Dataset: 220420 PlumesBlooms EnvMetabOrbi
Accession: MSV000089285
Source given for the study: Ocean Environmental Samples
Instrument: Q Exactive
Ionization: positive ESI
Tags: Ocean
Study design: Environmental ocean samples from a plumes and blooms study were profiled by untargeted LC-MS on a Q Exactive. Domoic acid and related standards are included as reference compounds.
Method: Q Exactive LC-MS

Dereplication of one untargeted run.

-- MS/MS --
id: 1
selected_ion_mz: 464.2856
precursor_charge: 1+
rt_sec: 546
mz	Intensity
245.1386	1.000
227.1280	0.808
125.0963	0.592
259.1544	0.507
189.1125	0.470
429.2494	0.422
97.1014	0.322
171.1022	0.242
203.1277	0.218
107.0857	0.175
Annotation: C22H42NO9+; most likely C22H38O9 as [M+NH4]+. No structure assigned.
Fragment ions: 97.1014 = C7H13+; 107.0857 = C8H11+; 125.0963 = C8H13O+; 171.1022 = C9H15O3+; 189.1125 = C9H17O4+; 203.1277 = C10H19O4+; 227.1280 = C12H19O4+; 245.1386 = C12H21O5+; 259.1544 = C13H23O5+; 429.2494 = C22H37O8+ (H2O + NH3 lost)
Candidates for C22H38O9 [M+NH4]+, with the chance of each: 0.05 COC(=O)CCCCCCCC(=O)OCC(O)COC(=O)CCCCCCCC(=O)O (in silico); 0.04 COC(=O)CCCCCCCC(=O)OC(CO)COC(=O)CCCCCCCC(=O)O (in silico); 0.04 COC(=O)CCCCCCCC(=O)OCC(CO)OC(=O)CCCCCCCC(=O)O (in silico); 0.87 something else

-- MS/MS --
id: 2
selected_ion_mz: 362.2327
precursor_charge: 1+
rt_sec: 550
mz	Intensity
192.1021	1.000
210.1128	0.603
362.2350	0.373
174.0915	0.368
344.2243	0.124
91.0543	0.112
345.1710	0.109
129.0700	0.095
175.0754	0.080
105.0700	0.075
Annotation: The ion is C21H32NO4+.
Fragment ions: 91.0543 = C7H7+; 105.0700 = C8H9+; 129.0700 = C10H9+; 174.0915 = C11H12NO+; 175.0754 = C11H11O2+; 192.1021 = C11H14NO2+; 210.1128 = C11H16NO3+; 362.2350 = C21H32NO4+ precursor

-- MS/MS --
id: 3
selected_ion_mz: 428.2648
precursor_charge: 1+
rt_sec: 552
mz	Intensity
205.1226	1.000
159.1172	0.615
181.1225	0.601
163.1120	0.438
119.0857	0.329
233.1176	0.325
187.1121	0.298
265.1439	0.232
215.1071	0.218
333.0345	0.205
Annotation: C22H38NO7+; most likely C22H34O7 as [M+NH4]+. No structure assigned.
Fragment ions: 119.0857 = C9H11+; 159.1172 = C12H15+; 163.1120 = C11H15O+; 181.1225 = C11H17O2+; 187.1121 = C13H15O+; 205.1226 = C13H17O2+; 215.1071 = C14H15O2+; 233.1176 = C14H17O3+; 265.1439 = C15H21O4+

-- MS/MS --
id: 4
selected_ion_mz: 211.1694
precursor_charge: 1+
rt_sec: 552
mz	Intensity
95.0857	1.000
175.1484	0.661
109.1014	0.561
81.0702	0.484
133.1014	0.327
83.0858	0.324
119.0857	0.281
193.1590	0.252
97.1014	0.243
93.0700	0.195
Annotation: Level 3: related to the [M+H-H2O]+ ion of 3-hydroxylauric acid, CCCCCCCCCC(O)CC(=O)O, with +C (+12.0000 Da). That gives C13H23O2+. The link is tentative.
Fragment ions: 81.0702 = C6H9+; 83.0858 = C6H11+; 93.0700 = C7H9+; 95.0857 = C7H11+; 97.1014 = C7H13+; 109.1014 = C8H13+; 133.1014 = C10H13+ (C3H10O2 lost); 175.1484 = C13H19+ (2 H2O lost); 193.1590 = C13H21O+ (H2O lost)

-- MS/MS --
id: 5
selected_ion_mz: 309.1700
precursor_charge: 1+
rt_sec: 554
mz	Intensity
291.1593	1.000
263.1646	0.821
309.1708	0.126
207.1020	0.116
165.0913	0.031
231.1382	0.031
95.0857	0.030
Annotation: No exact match. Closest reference: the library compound, CC(C(=O)O)=C1CCC2(C)CCC(O)C(C)C2C1=O ([M+H]+ 267.1591), shifted by +42.0106 (+C2H2O). Ion C17H25O5+, neutral C17H24O5. The formula is firmer than the structure.
Fragment ions: 95.0857 = C7H11+; 165.0913 = C10H13O2+; 231.1382 = C15H19O2+ (C2H6O3 lost); 263.1646 = C16H23O3+ (CH2O2 lost); 291.1593 = C17H23O4+ (H2O lost); 309.1708 = C17H25O5+ precursor

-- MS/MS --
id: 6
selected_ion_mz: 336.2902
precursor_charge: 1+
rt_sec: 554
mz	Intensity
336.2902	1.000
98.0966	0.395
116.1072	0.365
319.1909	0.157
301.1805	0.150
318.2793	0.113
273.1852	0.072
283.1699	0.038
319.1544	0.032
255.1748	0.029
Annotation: C21H38NO2+; most likely C21H37NO2 as [M+H]+. No structure assigned.
Fragment ions: 98.0966 = C6H12N+; 116.1072 = C6H14NO+; 318.2793 = C21H36NO+ (H2O lost); 336.2902 = C21H38NO2+ precursor

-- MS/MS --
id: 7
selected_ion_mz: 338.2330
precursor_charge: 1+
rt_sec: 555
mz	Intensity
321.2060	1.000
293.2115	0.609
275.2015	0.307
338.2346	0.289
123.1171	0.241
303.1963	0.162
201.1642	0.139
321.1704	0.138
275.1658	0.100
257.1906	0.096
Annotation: C19H32NO4+; most likely C19H28O4 as [M+NH4]+. No structure assigned.
Fragment ions: 123.1171 = C9H15+; 201.1642 = C15H21+; 257.1906 = C18H25O+ (CH7NO3 lost); 275.2015 = C18H27O2+ (CH5NO2 lost); 293.2115 = C18H29O3+ (CH3NO lost); 303.1963 = C19H27O3+ (H2O + NH3 lost); 321.2060 = C19H29O4+ (NH3 lost); 338.2346 = C19H32NO4+ precursor

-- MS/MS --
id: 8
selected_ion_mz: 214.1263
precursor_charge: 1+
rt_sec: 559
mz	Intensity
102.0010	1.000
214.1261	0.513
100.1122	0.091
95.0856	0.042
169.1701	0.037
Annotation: The ion is C11H20NOS+.
Fragment ions: 95.0856 = C7H11+; 100.1122 = C6H14N+; 102.0010 = C3H4NOS+; 214.1261 = C11H20NOS+ precursor

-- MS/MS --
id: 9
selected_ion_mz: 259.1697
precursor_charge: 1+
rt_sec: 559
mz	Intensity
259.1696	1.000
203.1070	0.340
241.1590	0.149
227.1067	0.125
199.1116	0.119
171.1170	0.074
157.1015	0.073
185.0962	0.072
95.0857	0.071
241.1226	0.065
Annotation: The ion is C17H23O2+.
Fragment ions: 95.0857 = C7H11+; 157.1015 = C12H13+; 171.1170 = C13H15+ (C4H8O2 lost); 185.0962 = C13H13O+ (C4H10O lost); 199.1116 = C14H15O+ (C3H8O lost); 203.1070 = C13H15O2+ (C4H8 lost); 241.1590 = C17H21O+ (H2O lost); 259.1696 = C17H23O2+ precursor

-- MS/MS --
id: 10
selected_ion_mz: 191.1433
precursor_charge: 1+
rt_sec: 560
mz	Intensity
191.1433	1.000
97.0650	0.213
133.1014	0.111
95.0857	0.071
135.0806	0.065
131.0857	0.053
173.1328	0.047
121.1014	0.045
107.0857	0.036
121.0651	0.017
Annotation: The ion is C13H19O+.
Fragment ions: 95.0857 = C7H11+ (C6H8O lost); 97.0650 = C6H9O+ (C7H10 lost); 107.0857 = C8H11+ (C5H8O lost); 121.0651 = C8H9O+ (C5H10 lost); 121.1014 = C9H13+ (C4H6O lost); 131.0857 = C10H11+ (C3H8O lost); 133.1014 = C10H13+ (C3H6O lost); 135.0806 = C9H11O+ (C4H8 lost); 173.1328 = C13H17+ (H2O lost); 191.1433 = C13H19O+ precursor

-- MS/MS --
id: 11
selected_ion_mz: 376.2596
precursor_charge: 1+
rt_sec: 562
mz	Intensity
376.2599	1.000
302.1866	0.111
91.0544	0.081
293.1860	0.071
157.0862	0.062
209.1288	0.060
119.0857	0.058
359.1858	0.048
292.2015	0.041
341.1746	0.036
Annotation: Ion formula probably C21H34N3O3+.
Fragment ions: 91.0544 = C7H7+; 119.0857 = C9H11+; 157.0862 = C8H13O3+; 209.1288 = C11H17N2O2+; 292.2015 = C16H26N3O2+ (C5H8O lost); 293.1860 = C16H25N2O3+ (C5H9N lost); 302.1866 = C17H24N3O2+ (C4H10O lost); 376.2599 = C21H34N3O3+ precursor
Candidates for C21H33N3O3 [M+H]+, with the chance of each: 0.20 16-[(aminocarbonyl)hydrazono]stachan-18-oic acid, CC12CCC3C(CCC4C(C)(C(=O)O)CCCC34C)(CC1=NNC(N)=O)C2; 0.80 something else

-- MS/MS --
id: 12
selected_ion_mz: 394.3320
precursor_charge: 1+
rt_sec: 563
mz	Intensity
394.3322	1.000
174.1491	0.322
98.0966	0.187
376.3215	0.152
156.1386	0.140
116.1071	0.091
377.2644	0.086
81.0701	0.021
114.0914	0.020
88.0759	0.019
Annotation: C24H44NO3+; most likely C24H43NO3 as [M+H]+. No structure assigned.
Fragment ions: 81.0701 = C6H9+; 88.0759 = C4H10NO+; 98.0966 = C6H12N+; 114.0914 = C6H12NO+; 116.1071 = C6H14NO+; 156.1386 = C9H18NO+; 174.1491 = C9H20NO2+; 376.3215 = C24H42NO2+ (H2O lost); 394.3322 = C24H44NO3+ precursor
